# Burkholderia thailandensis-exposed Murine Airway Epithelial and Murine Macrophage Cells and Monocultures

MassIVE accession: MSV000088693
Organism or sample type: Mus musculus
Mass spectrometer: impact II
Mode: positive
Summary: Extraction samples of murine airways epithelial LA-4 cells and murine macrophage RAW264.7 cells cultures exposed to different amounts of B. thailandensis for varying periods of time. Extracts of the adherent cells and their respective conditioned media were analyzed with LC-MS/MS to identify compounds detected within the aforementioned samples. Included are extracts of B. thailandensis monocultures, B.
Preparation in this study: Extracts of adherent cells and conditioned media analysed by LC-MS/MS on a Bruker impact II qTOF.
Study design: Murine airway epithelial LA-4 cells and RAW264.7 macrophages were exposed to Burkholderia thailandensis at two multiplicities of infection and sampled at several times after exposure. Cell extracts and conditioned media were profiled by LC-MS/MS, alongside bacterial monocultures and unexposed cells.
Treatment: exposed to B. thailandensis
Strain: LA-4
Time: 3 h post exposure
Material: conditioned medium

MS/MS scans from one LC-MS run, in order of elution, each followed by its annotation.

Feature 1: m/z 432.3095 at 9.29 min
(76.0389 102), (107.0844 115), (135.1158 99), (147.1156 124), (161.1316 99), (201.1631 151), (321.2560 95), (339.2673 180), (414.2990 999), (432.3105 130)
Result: Composition C26H42NO4+; not identified further. Possibly formed in the source.
Assigned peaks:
- 432.3105 = C26H42NO4+ (precursor)
- 414.2990 = C26H40NO3+ (H2O lost)
- 339.2673 = C24H35O+ (C2H7NO3 lost)
- 321.2560 = C24H33+ (C2H9NO4 lost)
- 201.1631 = C15H21+
- 161.1316 = C12H17+
- 147.1156 = C11H15+
- 135.1158 = C10H15+
- 107.0844 = C8H11+
- 76.0389 = C2H6NO2+

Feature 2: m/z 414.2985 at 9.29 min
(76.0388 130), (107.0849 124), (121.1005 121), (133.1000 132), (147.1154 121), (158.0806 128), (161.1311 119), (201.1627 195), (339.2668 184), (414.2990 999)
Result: Composition C26H40NO3+; not identified further. Possibly formed in the source.
Assigned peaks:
- 414.2990 = C26H40NO3+ (precursor)
- 339.2668 = C24H35O+ (C2H5NO2 lost)
- 201.1627 = C15H21+
- 161.1311 = C12H17+
- 158.0806 = C7H12NO3+
- 147.1154 = C11H15+
- 133.1000 = C10H13+
- 121.1005 = C9H13+
- 107.0849 = C8H11+
- 76.0388 = C2H6NO2+

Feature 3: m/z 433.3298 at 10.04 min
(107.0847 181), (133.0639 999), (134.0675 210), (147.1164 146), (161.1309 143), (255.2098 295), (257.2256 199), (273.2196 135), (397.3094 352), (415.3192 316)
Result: Composition C27H45O4+; not identified further.
Assigned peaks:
- 415.3192 = C27H43O3+ (H2O lost)
- 273.2196 = C19H29O+ (C8H16O3 lost)
- 257.2256 = C19H29+ (C8H16O4 lost)
- 255.2098 = C19H27+ (C8H18O4 lost)
- 161.1309 = C12H17+
- 147.1164 = C11H15+
- 133.0639 = C9H9O+
- 107.0847 = C8H11+

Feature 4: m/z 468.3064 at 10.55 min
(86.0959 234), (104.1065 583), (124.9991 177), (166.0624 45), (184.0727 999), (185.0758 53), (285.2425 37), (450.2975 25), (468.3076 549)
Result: Lipid: LPC 14:0 (C22H46NO7P, [M+H]+). Branching and the place of the chain on the backbone are not determined.
Assigned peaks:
- 468.3076 = C22H47NO7P+ (precursor)
- 184.0727 = C5H15NO4P+
- 166.0624 = C5H13NO3P+
- 124.9991 = C2H6O4P+
- 104.1065 = C5H14NO+
- 86.0959 = C5H12N+

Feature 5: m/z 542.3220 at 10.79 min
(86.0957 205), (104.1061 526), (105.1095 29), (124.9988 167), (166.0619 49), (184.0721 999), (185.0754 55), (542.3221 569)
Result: LPC 20:5, C28H48NO7P, [M+H]+; lysophosphatidylcholine by its class-specific fragments.
Assigned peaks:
- 542.3221 = C28H49NO7P+ (precursor)
- 184.0721 = C5H15NO4P+
- 166.0619 = C5H13NO3P+
- 124.9988 = C2H6O4P+
- 104.1061 = C5H14NO+
- 86.0957 = C5H12N+

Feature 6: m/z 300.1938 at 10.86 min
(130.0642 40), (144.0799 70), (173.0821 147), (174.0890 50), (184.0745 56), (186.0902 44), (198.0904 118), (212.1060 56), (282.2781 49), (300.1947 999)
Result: C19H25NO2, [M+H]+: CCCCCCC=CCc1c(C)c(O)c2ccccc2[n+]1[O-] or an isomer (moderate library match).
Assigned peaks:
- 300.1947 = C19H26NO2+ (precursor)
- 212.1060 = C14H14NO+ (C5H12O lost)
- 198.0904 = C13H12NO+ (C6H14O lost)
- 186.0902 = C12H12NO+ (C7H14O lost)
- 184.0745 = C12H10NO+ (C7H16O lost)
- 173.0821 = C11H11NO+•
- 144.0799 = C10H10N+ (C9H16O2 lost)
- 130.0642 = C9H8N+ (C10H18O2 lost)

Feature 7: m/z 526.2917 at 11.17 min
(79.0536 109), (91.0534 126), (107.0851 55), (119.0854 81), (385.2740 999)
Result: [M+H]+ of LPE 22:6, C27H44NO7P (rule-based lipid annotation).
Assigned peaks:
- 119.0854 = C9H11+
- 107.0851 = C8H11+
- 91.0534 = C7H7+
- 79.0536 = C6H7+

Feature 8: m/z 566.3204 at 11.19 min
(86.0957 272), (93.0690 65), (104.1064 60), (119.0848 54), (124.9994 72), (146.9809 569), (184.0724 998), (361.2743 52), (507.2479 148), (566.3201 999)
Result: Composition C28H50NNaO7P+; not identified further.
Assigned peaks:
- 566.3201 = C28H50NNaO7P+ (precursor)
- 146.9809 = C2H5NaO4P+
- 119.0848 = C9H11+
- 104.1064 = C5H14NO+
- 93.0690 = C7H9+
- 86.0957 = C5H12N+

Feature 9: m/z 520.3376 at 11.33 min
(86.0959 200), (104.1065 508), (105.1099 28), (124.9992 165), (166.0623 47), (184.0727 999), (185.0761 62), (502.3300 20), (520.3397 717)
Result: lysophosphatidylcholine; LPC 18:2; C26H50NO7P; [M+H]+.
Assigned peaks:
- 520.3397 = C26H51NO7P+ (precursor)
- 184.0727 = C5H15NO4P+
- 166.0623 = C5H13NO3P+
- 124.9992 = C2H6O4P+
- 104.1065 = C5H14NO+
- 86.0959 = C5H12N+

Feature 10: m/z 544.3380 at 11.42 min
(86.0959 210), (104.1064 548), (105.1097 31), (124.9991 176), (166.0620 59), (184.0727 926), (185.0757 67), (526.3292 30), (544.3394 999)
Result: Lipid: LPC 20:4 (C28H50NO7P, [M+H]+).
Assigned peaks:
- 544.3394 = C28H51NO7P+ (precursor)
- 184.0727 = C5H15NO4P+
- 166.0620 = C5H13NO3P+
- 124.9991 = C2H6O4P+
- 104.1064 = C5H14NO+
- 86.0959 = C5H12N+

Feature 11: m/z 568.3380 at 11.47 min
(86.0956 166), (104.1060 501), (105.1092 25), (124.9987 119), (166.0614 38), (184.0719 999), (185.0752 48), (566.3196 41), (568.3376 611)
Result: [M+H]+ of LPC 22:6, C30H50NO7P (rule-based lipid annotation). Double-bond position and branching are not determined.
Assigned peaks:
- 568.3376 = C30H51NO7P+ (precursor)
- 184.0719 = C5H15NO4P+
- 124.9987 = C2H6O4P+
- 104.1060 = C5H14NO+
- 86.0956 = C5H12N+

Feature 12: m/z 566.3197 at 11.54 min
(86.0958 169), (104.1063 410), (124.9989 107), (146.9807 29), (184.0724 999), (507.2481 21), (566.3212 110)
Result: Composition C28H50NNaO7P+; not identified further.
Assigned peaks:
- 566.3212 = C28H50NNaO7P+ (precursor)
- 104.1063 = C5H14NO+
- 86.0958 = C5H12N+

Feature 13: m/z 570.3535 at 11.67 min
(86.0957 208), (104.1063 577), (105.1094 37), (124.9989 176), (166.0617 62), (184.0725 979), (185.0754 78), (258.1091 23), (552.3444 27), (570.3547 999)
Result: Fragments are those of a lysophosphatidylcholine. Mass fits LPC 22:5, C30H52NO7P, as [M+H]+.
Assigned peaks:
- 570.3547 = C30H53NO7P+ (precursor)
- 184.0725 = C5H15NO4P+
- 166.0617 = C5H13NO3P+
- 124.9989 = C2H6O4P+
- 104.1063 = C5H14NO+
- 86.0957 = C5H12N+

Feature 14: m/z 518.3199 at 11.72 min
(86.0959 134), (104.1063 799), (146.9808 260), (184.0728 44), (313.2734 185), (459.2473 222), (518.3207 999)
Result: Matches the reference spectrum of LPC 16:0: C24H50NO7P, ion [M+Na]+.
Assigned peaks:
- 518.3207 = C24H50NNaO7P+ (precursor)
- 313.2734 = C22H35N+•
- 146.9808 = C2H5NaO4P+
- 104.1063 = C5H14NO+
- 86.0959 = C5H12N+

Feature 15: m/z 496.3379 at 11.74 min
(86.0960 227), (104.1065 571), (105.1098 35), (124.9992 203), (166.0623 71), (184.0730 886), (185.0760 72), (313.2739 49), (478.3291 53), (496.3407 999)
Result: LPC 16:0, C24H50NO7P, [M+H]+; lysophosphatidylcholine by its class-specific fragments.
Assigned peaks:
- 496.3407 = C24H51NO7P+ (precursor)
- 184.0730 = C5H15NO4P+
- 166.0623 = C5H13NO3P+
- 124.9992 = C2H6O4P+
- 104.1065 = C5H14NO+
- 86.0960 = C5H12N+

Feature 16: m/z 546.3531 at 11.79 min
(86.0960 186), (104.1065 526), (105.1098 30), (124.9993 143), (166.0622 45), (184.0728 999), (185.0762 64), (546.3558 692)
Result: Lipid: LPC 20:3 (C28H52NO7P, [M+H]+).
Assigned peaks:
- 546.3558 = C28H53NO7P+ (precursor)
- 184.0728 = C5H15NO4P+
- 166.0622 = C5H13NO3P+
- 124.9993 = C2H6O4P+
- 104.1065 = C5H14NO+
- 86.0960 = C5H12N+

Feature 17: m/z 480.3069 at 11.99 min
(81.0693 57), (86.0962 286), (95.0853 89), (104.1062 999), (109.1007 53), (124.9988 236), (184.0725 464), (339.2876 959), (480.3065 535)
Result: Composition C23H47NO7P+; not identified further. Likely class: Glycerophospholipids.
Assigned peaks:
- 480.3065 = C23H47NO7P+ (precursor)
- 339.2876 = C21H39O3+ (C2H8NO4P lost)
- 184.0725 = C5H15NO4P+
- 124.9988 = C2H6O4P+
- 109.1007 = C8H13+
- 104.1062 = C5H14NO+
- 95.0853 = C7H11+
- 86.0962 = C5H12N+
- 81.0693 = C6H9+

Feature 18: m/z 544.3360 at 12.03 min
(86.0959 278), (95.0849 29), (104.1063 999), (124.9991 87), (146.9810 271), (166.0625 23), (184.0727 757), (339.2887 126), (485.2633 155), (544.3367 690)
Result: Lipid LPC 18:1 (C26H52NO7P, [M+Na]+); chains and positions are not fixed. Another ion of the same compound would help confirm this.
Assigned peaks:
- 544.3367 = C26H52NNaO7P+ (precursor)
- 339.2887 = C21H39O3+
- 146.9810 = C2H5NaO4P+
- 104.1063 = C5H14NO+
- 86.0959 = C5H12N+

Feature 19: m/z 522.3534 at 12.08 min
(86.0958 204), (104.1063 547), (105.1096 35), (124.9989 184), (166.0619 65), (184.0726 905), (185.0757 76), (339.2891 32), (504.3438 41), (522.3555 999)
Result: Level 3: LPC 18:1 | C26H52NO7P | [M+H]+. Double-bond position and branching are not determined.
Assigned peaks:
- 522.3555 = C26H53NO7P+ (precursor)
- 504.3438 = C26H51NO6P+ (H2O lost)
- 184.0726 = C5H15NO4P+
- 166.0619 = C5H13NO3P+
- 124.9989 = C2H6O4P+
- 104.1063 = C5H14NO+
- 86.0958 = C5H12N+

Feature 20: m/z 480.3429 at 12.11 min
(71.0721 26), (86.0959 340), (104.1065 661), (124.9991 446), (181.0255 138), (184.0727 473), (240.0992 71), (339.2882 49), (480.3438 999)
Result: C24H51NO6P+; most likely C24H50NO6P as [M+H]+. No structure assigned.
Assigned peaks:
- 480.3438 = C24H51NO6P+ (precursor)
- 339.2882 = C21H39O3+ (C3H12NO3P lost)
- 184.0727 = C5H15NO4P+
- 181.0255 = C5H10O5P+
- 124.9991 = C2H6O4P+
- 104.1065 = C5H14NO+
- 86.0959 = C5H12N+

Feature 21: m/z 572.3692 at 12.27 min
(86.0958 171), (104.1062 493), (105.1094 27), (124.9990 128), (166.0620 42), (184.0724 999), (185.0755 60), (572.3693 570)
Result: LPC 22:4, C30H54NO7P, [M+H]+; lysophosphatidylcholine by its class-specific fragments. The chain is known only by its carbons and double bonds.
Assigned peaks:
- 572.3693 = C30H55NO7P+ (precursor)
- 184.0724 = C5H15NO4P+
- 166.0620 = C5H13NO3P+
- 124.9990 = C2H6O4P+
- 104.1062 = C5H14NO+
- 86.0958 = C5H12N+

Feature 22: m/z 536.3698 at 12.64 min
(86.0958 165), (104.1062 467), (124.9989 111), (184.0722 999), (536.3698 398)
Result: Fragments are those of a lysophosphatidylcholine. Mass fits LPC 19:1, C27H54NO7P, as [M+H]+.
Assigned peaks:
- 536.3698 = C27H55NO7P+ (precursor)
- 184.0722 = C5H15NO4P+
- 124.9989 = C2H6O4P+
- 104.1062 = C5H14NO+
- 86.0958 = C5H12N+

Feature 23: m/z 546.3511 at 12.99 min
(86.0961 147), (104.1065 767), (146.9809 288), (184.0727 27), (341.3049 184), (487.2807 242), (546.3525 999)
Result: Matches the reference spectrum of LPC 18:0: C26H54NO7P, ion [M+Na]+.
Assigned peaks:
- 546.3525 = C26H54NNaO7P+ (precursor)
- 341.3049 = C24H39N+•
- 146.9809 = C2H5NaO4P+
- 104.1065 = C5H14NO+
- 86.0961 = C5H12N+

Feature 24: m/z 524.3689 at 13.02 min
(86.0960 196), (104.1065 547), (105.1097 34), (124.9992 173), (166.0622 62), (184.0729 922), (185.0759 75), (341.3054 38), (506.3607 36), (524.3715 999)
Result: [M+H]+ of LPC 18:0, C26H54NO7P (rule-based lipid annotation).
Assigned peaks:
- 524.3715 = C26H55NO7P+ (precursor)
- 184.0729 = C5H15NO4P+
- 166.0622 = C5H13NO3P+
- 124.9992 = C2H6O4P+
- 104.1065 = C5H14NO+
- 86.0960 = C5H12N+

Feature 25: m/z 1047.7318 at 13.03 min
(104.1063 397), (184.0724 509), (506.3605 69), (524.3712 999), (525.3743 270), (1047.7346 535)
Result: Unknown.

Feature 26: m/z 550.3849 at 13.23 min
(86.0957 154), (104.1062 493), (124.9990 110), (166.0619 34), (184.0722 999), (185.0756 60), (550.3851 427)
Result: Lipid: LPC 20:1 (C28H56NO7P, [M+H]+).
Assigned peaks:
- 550.3851 = C28H57NO7P+ (precursor)
- 184.0722 = C5H15NO4P+
- 124.9990 = C2H6O4P+
- 104.1062 = C5H14NO+
- 86.0957 = C5H12N+

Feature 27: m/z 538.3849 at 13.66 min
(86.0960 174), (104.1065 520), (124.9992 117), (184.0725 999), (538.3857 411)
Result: LPC 19:0, C27H56NO7P, [M+H]+; lysophosphatidylcholine by its class-specific fragments. Branching and the place of the chain on the backbone are not determined.
Assigned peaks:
- 538.3857 = C27H57NO7P+ (precursor)
- 184.0725 = C5H15NO4P+
- 124.9992 = C2H6O4P+
- 104.1065 = C5H14NO+
- 86.0960 = C5H12N+

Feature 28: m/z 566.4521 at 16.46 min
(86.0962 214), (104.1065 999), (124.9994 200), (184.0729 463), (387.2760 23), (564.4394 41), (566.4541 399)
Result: C30H65NO6P+; most likely C30H64NO6P as [M+H]+. No structure assigned.
Assigned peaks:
- 566.4541 = C30H65NO6P+ (precursor)
- 184.0729 = C5H15NO4P+
- 124.9994 = C2H6O4P+
- 104.1065 = C5H14NO+
- 86.0962 = C5H12N+

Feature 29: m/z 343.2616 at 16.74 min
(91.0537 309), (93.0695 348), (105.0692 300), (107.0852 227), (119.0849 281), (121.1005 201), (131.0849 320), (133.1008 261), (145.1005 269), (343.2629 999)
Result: Composition C23H35O2+; not identified further.
Assigned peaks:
- 343.2629 = C23H35O2+ (precursor)
- 145.1005 = C11H13+ (C12H22O2 lost)
- 133.1008 = C10H13+
- 131.0849 = C10H11+
- 121.1005 = C9H13+
- 119.0849 = C9H11+
- 107.0852 = C8H11+
- 105.0692 = C8H9+
- 93.0695 = C7H9+
- 91.0537 = C7H7+

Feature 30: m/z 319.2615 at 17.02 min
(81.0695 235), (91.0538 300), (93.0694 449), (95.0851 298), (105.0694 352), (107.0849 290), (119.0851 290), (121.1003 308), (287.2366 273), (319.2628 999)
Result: Composition C21H35O2+; not identified further.
Assigned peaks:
- 319.2628 = C21H35O2+ (precursor)
- 121.1003 = C9H13+ (C12H22O2 lost)
- 119.0851 = C9H11+
- 107.0849 = C8H11+
- 105.0694 = C8H9+
- 95.0851 = C7H11+
- 93.0694 = C7H9+
- 91.0538 = C7H7+
- 81.0695 = C6H9+

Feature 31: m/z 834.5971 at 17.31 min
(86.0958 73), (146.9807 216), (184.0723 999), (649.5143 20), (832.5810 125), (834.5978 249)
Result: Lipid PC 40:6 (C48H84NO8P, [M+H]+); chains and positions are not fixed.
Assigned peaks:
- 834.5978 = C48H85NO8P+ (precursor)
- 184.0723 = C5H15NO4P+
- 86.0958 = C5H12N+

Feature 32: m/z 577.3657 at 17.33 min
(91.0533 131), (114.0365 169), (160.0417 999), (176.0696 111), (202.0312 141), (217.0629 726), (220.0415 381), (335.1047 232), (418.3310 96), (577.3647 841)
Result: C32H53N2O5S+; most likely C32H52N2O5S as [M+H]+. No structure assigned.
Assigned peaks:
- 577.3647 = C32H53N2O5S+ (precursor)
- 418.3310 = C23H48NO3S+ (C9H5NO2 lost)
- 335.1047 = C16H19N2O4S+
- 220.0415 = C11H10NO2S+
- 202.0312 = C11H8NOS+
- 176.0696 = C10H10NO2+
- 160.0417 = C6H10NO2S+
- 114.0365 = C5H8NS+
- 91.0533 = C7H7+
Chance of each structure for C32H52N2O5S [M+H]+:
- CCCCCCCCCCCCCCCCOC(=O)C(NC(=O)Cc1ccccc1)C1NC(C(=O)O)C(C)(C)S1 (in silico): 0.22
- other: 0.78

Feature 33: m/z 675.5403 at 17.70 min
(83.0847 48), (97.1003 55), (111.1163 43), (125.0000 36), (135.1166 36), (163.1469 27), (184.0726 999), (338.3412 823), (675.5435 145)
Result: sphingomyelin; SM 32:1;O2; C37H75N2O6P; [M+H]+.
Assigned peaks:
- 675.5435 = C37H76N2O6P+ (precursor)
- 184.0726 = C5H15NO4P+
- 111.1163 = C8H15+
- 97.1003 = C7H13+
- 83.0847 = C6H11+

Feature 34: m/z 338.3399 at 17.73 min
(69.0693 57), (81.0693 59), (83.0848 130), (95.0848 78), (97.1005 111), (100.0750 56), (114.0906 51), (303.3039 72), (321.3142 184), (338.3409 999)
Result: Composition C22H44NO+; not identified further.
Assigned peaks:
- 338.3409 = C22H44NO+ (precursor)
- 321.3142 = C22H41O+ (NH3 lost)
- 303.3039 = C22H39+ (H2O + NH3 lost)
- 114.0906 = C6H12NO+
- 100.0750 = C5H10NO+
- 97.1005 = C7H13+
- 95.0848 = C7H11+
- 83.0848 = C6H11+
- 81.0693 = C6H9+
- 69.0693 = C5H9+

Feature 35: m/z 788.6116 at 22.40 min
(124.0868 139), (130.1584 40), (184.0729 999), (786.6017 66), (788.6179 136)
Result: C44H87NO8P+; most likely C44H86NO8P as [M+H]+. No structure assigned.
Assigned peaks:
- 788.6179 = C44H87NO8P+ (precursor)
- 184.0729 = C5H15NO4P+
- 130.1584 = C8H20N+
